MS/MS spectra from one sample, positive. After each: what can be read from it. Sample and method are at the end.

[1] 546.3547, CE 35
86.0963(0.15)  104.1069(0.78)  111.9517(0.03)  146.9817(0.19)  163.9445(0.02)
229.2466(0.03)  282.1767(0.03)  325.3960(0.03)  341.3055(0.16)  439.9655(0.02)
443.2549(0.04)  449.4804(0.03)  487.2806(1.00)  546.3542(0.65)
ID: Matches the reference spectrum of LPC 18:0: C26H54NO7P, ion [M+Na]+. Belongs to lysophosphatidylcholine. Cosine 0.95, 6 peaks. Eluted at 2.8 min.
Annotated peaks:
  m/z 546.3542 C26H54NNaO7P+ precursor
  m/z 487.2806 C23H45NaO7P+
  m/z 443.2549 C21H41NaO6P+
  m/z 341.3055 C21H41O3+
  m/z 146.9817 C2H5NaO4P+
  m/z 104.1069 C5H14NO+
  m/z 86.0963 C5H12N+

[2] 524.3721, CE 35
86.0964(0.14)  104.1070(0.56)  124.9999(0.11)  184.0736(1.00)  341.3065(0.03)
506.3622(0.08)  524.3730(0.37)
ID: [M+H]+ of LPC 18:0, C26H54NO7P (rule-based lipid annotation). Eluted at 2.9 min.
Annotated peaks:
  m/z 524.3730 C26H55NO7P+ precursor
  m/z 506.3622 C26H53NO6P+
  m/z 184.0736 C5H15NO4P+
  m/z 124.9999 C2H6O4P+
  m/z 104.1070 C5H14NO+
  m/z 86.0964 C5H12N+

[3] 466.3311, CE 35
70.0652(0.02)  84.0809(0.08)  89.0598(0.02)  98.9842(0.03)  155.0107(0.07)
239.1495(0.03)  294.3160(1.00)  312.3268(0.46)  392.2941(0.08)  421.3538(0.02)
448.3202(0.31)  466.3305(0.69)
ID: Likely formula C23H48NO6P ([M+H]+, ion C23H49NO6P+). Class: Glycerophospholipids. Confidence 0.96. Eluted at 3.2 min.
Annotated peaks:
  m/z 466.3305 C23H49NO6P+ precursor
  m/z 448.3202 C23H47NO5P+
  m/z 392.2941 C20H43NO4P+
  m/z 312.3268 C20H42NO+
  m/z 294.3160 C20H40N+
  m/z 155.0107 C3H8O5P+
  m/z 84.0809 C5H10N+

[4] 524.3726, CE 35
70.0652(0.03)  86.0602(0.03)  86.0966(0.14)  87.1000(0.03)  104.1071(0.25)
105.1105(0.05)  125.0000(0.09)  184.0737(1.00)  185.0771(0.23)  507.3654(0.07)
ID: Fragments are those of a lysophosphatidylcholine. Mass fits LPC 18:0, C26H54NO7P, as [M+H]+. The spectrum gives chain length, not branching or attachment site. Eluted at 2.7 min.
Annotated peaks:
  m/z 184.0737 C5H15NO4P+
  m/z 125.0000 C2H6O4P+
  m/z 104.1071 C5H14NO+
  m/z 86.0966 C5H12N+

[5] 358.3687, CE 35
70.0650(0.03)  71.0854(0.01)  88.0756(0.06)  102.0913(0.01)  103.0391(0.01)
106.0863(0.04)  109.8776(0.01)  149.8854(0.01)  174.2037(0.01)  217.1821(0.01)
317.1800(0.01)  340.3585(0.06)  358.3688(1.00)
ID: The ion is C22H48NO2+. Confidence 1.00. Eluted at 2.9 min.
Annotated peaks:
  m/z 358.3688 C22H48NO2+ precursor
  m/z 340.3585 C22H46NO+
  m/z 71.0854 C5H11+

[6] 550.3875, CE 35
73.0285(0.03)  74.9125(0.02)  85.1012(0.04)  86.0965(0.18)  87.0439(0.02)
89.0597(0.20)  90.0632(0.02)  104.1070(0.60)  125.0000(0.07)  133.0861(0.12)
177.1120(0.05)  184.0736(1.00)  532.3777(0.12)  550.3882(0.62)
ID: LPC 20:1, C28H56NO7P, [M+H]+; lysophosphatidylcholine by its class-specific fragments. Eluted at 2.8 min.
Annotated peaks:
  m/z 550.3882 C28H57NO7P+ precursor
  m/z 532.3777 C28H55NO6P+
  m/z 184.0736 C5H15NO4P+
  m/z 125.0000 C2H6O4P+
  m/z 104.1070 C5H14NO+
  m/z 86.0965 C5H12N+

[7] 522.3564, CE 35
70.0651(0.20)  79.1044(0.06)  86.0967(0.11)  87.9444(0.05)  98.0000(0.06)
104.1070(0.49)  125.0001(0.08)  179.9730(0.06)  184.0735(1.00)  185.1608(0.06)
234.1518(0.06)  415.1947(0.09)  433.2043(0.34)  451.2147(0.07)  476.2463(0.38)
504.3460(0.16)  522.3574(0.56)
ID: Fragments are those of a lysophosphatidylcholine. Mass fits LPC 18:1, C26H52NO7P, as [M+H]+. Eluted at 2.6 min.
Annotated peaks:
  m/z 522.3574 C26H53NO7P+ precursor
  m/z 504.3460 C26H51NO6P+
  m/z 184.0735 C5H15NO4P+
  m/z 125.0001 C2H6O4P+
  m/z 104.1070 C5H14NO+
  m/z 86.0967 C5H12N+
  m/z 70.0651 C4H8N+

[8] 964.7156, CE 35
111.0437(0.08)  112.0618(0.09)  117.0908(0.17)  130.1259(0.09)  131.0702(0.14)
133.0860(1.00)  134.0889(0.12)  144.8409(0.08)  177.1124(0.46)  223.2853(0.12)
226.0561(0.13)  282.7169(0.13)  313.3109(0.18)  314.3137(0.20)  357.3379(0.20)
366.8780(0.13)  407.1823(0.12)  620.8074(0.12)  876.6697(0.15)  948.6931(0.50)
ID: Likely formula C48H98O17 ([M+NH4]+, ion C48H102NO17+). Class: Organooxygen compounds. Confidence 0.92. Eluted at 2.9 min.
Annotated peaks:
  m/z 357.3379 C22H45O3+
  m/z 313.3109 C20H41O2+
  m/z 226.0561 C6H12NO8+
  m/z 177.1124 C8H17O4+
  m/z 131.0702 C6H11O3+
  m/z 117.0908 C6H13O2+
  m/z 111.0437 C6H7O2+
Structure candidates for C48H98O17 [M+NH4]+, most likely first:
  CCCCCCCCCCCCCCCCOCCOCCOCCOCCOCCOCCOCCOCCOCCOCCOCCOCCOCCOCCOCCOCCO, p=49%
  none of these, p=51%

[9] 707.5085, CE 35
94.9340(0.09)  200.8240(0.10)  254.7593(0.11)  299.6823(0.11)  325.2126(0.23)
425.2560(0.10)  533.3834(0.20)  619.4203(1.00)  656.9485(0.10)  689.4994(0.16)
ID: Unassigned. Eluted at 3.3 min.

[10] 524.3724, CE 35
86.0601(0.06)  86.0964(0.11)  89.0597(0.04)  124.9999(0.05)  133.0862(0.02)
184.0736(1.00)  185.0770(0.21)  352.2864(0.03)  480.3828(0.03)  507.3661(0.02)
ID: The ion is C26H55NO7P+. Class: Glycerophospholipids. Confidence 1.00. Eluted at 2.7 min.
Annotated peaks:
  m/z 184.0736 C5H15NO4P+
  m/z 124.9999 C2H6O4P+
  m/z 86.0964 C5H12N+
  m/z 86.0601 C4H8NO+

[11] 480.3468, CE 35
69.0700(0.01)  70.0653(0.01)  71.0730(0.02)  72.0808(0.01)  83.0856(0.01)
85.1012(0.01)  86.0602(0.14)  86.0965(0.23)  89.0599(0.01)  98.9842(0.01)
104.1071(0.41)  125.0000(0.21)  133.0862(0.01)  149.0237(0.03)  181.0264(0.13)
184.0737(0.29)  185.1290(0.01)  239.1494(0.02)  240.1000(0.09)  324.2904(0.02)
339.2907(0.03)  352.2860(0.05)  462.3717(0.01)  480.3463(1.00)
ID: Likely formula C24H50NO6P ([M+H]+, ion C24H51NO6P+). Class: Glycerophospholipids. Confidence 0.95. Eluted at 2.6 min.
Annotated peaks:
  m/z 480.3463 C24H51NO6P+ precursor
  m/z 352.2860 C21H38NO3+
  m/z 339.2907 C21H39O3+
  m/z 324.2904 C20H38NO2+
  m/z 240.1000 C8H19NO5P+
  m/z 184.0737 C5H15NO4P+
  m/z 181.0264 C5H10O5P+
  m/z 149.0237 C8H5O3+
  m/z 125.0000 C2H6O4P+
  m/z 104.1071 C5H14NO+
  m/z 86.0965 C5H12N+
  m/z 86.0602 C4H8NO+

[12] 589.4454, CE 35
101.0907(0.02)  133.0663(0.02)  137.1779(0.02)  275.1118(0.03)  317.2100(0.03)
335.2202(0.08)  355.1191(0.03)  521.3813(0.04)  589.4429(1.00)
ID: No confident match or formula. Eluted at 3.3 min.

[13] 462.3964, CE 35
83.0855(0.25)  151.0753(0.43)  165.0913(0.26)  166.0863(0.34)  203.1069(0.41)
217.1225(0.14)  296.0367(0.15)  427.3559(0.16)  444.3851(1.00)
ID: Ion formula probably C29H52NO3+. Confidence 0.66. Eluted at 3.2 min.
Annotated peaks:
  m/z 444.3851 C29H50NO2+
  m/z 427.3559 C29H47O2+
  m/z 217.1225 C14H17O2+
  m/z 203.1069 C13H15O2+
  m/z 166.0863 C9H12NO2+
  m/z 165.0913 C10H13O2+
  m/z 151.0753 C9H11O2+
  m/z 83.0855 C6H11+

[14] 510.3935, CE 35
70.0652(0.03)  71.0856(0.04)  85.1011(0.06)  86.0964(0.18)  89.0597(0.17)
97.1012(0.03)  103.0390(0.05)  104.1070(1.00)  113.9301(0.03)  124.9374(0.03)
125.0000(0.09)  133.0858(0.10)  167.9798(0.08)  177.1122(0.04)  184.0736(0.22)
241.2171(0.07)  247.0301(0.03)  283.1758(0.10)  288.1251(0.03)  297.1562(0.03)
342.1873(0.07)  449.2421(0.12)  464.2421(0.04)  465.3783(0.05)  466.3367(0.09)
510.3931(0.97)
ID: The ion is C26H57NO6P+. Class: Glycerophospholipids. Confidence 0.98. Eluted at 3.2 min.
Annotated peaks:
  m/z 510.3931 C26H57NO6P+ precursor
  m/z 241.2171 C15H29O2+
  m/z 184.0736 C5H15NO4P+
  m/z 125.0000 C2H6O4P+
  m/z 104.1070 C5H14NO+
  m/z 103.0390 C4H7O3+
  m/z 86.0964 C5H12N+
  m/z 85.1011 C6H13+

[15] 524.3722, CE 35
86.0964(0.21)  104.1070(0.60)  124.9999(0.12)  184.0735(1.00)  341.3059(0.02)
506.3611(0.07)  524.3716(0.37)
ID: Level 3: LPC 18:0 | C26H54NO7P | [M+H]+. Branching and the place of the chain on the backbone are not determined. Eluted at 2.8 min.
Annotated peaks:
  m/z 524.3716 C26H55NO7P+ precursor
  m/z 506.3611 C26H53NO6P+
  m/z 184.0735 C5H15NO4P+
  m/z 124.9999 C2H6O4P+
  m/z 104.1070 C5H14NO+
  m/z 86.0964 C5H12N+

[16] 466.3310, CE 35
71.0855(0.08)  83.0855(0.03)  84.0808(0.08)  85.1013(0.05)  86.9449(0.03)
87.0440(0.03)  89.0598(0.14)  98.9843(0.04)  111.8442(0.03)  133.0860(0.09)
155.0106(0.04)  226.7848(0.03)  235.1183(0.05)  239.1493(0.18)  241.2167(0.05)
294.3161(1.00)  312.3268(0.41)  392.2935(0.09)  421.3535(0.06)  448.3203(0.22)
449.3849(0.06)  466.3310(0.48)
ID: Likely formula C23H48NO6P ([M+H]+, ion C23H49NO6P+). Class: Glycerophospholipids. Confidence 0.93. Eluted at 3.2 min.
Annotated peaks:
  m/z 466.3310 C23H49NO6P+ precursor
  m/z 448.3203 C23H47NO5P+
  m/z 392.2935 C20H43NO4P+
  m/z 312.3268 C20H42NO+
  m/z 294.3161 C20H40N+
  m/z 241.2167 C15H29O2+
  m/z 155.0106 C3H8O5P+
  m/z 85.1013 C6H13+
  m/z 84.0808 C5H10N+
  m/z 71.0855 C5H11+

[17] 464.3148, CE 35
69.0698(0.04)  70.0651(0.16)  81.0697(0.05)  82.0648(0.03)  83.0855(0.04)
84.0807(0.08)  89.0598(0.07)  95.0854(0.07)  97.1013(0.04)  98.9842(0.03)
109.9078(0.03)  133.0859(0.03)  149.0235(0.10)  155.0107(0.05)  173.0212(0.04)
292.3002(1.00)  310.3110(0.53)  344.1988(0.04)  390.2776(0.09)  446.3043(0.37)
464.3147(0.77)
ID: Likely formula C23H46NO6P ([M+H]+, ion C23H47NO6P+). Class: Glycerophospholipids. Confidence 0.95. Eluted at 2.6 min.
Annotated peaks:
  m/z 464.3147 C23H47NO6P+ precursor
  m/z 446.3043 C23H45NO5P+
  m/z 390.2776 C20H41NO4P+
  m/z 310.3110 C20H40NO+
  m/z 292.3002 C20H38N+
  m/z 155.0107 C3H8O5P+
  m/z 149.0235 C8H5O3+
  m/z 97.1013 C7H13+
  m/z 95.0854 C7H11+
  m/z 84.0807 C5H10N+
  m/z 83.0855 C6H11+
  m/z 81.0697 C6H9+
  m/z 70.0651 C4H8N+
  m/z 69.0698 C5H9+
Structure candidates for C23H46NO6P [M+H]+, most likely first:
  CCCCCC=CCC=CCCCCCCCCNCCOP(=O)(O)OCC(O)CO (in silico), p=13%
  none of these, p=87%

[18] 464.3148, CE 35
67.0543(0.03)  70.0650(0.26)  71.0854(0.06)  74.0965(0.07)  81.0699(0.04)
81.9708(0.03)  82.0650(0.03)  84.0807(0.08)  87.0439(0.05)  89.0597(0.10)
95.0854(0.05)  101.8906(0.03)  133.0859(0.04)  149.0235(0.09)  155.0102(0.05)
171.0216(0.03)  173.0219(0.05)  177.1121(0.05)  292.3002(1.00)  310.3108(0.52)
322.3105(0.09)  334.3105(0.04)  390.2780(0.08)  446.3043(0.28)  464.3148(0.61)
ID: [M+H]+ of C23H46NO6P. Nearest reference: LPE O-18:2; the fit is partial. Belongs to ether lysophosphatidylethanolamine. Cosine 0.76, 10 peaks. Eluted at 2.7 min.
Annotated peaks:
  m/z 464.3148 C23H47NO6P+ precursor
  m/z 390.2780 C20H41NO4P+
  m/z 310.3108 C20H40NO+
  m/z 292.3002 C20H38N+
  m/z 155.0102 C3H8O5P+
  m/z 95.0854 C7H11+
  m/z 84.0807 C5H10N+
  m/z 82.0650 C5H8N+
  m/z 81.0699 C6H9+
  m/z 71.0854 C5H11+
  m/z 70.0650 C4H8N+

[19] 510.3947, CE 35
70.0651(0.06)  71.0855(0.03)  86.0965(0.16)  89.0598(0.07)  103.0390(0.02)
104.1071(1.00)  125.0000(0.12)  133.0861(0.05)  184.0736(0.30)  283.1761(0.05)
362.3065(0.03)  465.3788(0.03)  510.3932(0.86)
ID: Lipid LPC O-18:0 (C26H56NO6P, [M+H]+), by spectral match. Compound class: ether lysophosphatidylcholine. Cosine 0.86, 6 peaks. Eluted at 3.0 min.
Annotated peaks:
  m/z 510.3932 C26H57NO6P+ precursor
  m/z 184.0736 C5H15NO4P+
  m/z 125.0000 C2H6O4P+
  m/z 104.1071 C5H14NO+
  m/z 86.0965 C5H12N+
  m/z 71.0855 C5H11+

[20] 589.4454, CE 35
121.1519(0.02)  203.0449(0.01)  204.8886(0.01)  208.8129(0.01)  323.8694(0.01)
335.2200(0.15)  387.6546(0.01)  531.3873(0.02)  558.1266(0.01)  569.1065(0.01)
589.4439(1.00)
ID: Unknown. Eluted at 3.3 min.

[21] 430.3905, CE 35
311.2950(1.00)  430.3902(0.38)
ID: The ion is C25H52NO4+. Class: Fatty Acyls. Confidence 0.93. Eluted at 2.8 min.
Annotated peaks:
  m/z 430.3902 C25H52NO4+ precursor
  m/z 311.2950 C20H39O2+
Structure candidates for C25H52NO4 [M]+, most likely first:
  bis(2-hydroxyethyl)-methyl-(2-octadecanoyloxyethyl)azanium, CCCCCCCCCCCCCCCCCC(=O)OCC[N+](C)(CCO)CCO, p=36%
  none of these, p=64%

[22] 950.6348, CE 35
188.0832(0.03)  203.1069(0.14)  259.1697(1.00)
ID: Unassigned. Eluted at 3.1 min.

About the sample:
Species: Homo sapiens
Mass spectrometer: Obitrap ID-X Tribrid
Method: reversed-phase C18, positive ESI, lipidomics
Time: 2-10 days (fresh, pre-placement)
Material: tibial bone
Clinical group: deceased body donor
Decomposition stage: Fresh
Dataset: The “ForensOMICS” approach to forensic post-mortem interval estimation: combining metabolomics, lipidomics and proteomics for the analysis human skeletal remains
